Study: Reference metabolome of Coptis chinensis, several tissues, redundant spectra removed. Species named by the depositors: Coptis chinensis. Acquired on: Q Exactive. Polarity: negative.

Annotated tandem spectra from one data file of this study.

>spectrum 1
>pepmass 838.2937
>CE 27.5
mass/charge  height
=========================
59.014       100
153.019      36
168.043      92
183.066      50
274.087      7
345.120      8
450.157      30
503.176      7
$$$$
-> Unassigned.

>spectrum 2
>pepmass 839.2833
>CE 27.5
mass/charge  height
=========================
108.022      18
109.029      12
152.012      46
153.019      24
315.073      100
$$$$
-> No annotation.

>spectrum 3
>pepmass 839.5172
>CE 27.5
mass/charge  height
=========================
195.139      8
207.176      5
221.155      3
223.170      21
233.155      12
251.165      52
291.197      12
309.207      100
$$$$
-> No confident match or formula.

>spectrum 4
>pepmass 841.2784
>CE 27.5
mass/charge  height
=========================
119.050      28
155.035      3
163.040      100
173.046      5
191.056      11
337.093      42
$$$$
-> No confident match or formula.

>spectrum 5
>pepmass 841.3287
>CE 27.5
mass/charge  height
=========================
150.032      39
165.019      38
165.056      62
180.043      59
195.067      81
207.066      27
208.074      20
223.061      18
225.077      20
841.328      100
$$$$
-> No annotation.

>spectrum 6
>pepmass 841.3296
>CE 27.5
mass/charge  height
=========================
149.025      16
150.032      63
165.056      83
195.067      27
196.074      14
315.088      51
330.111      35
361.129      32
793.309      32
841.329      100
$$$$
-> No confident match or formula.

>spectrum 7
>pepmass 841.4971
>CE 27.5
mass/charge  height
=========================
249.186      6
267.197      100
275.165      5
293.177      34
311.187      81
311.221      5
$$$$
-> Not annotated.

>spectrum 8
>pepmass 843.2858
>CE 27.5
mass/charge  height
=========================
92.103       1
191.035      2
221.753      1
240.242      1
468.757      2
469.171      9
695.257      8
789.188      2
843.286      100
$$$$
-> Unassigned.

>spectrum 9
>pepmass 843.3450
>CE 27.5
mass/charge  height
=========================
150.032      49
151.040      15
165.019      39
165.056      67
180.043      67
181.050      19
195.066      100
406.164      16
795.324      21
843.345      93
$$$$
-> Unassigned.

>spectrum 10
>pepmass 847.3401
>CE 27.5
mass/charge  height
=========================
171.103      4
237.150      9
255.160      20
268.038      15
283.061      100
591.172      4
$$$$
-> No annotation.

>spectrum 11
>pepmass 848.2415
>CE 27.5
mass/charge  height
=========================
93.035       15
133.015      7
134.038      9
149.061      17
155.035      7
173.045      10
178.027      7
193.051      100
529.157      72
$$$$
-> No confident match or formula.

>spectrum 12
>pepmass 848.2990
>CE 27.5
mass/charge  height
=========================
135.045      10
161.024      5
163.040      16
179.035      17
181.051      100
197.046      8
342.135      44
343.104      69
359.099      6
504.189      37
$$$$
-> Not annotated.
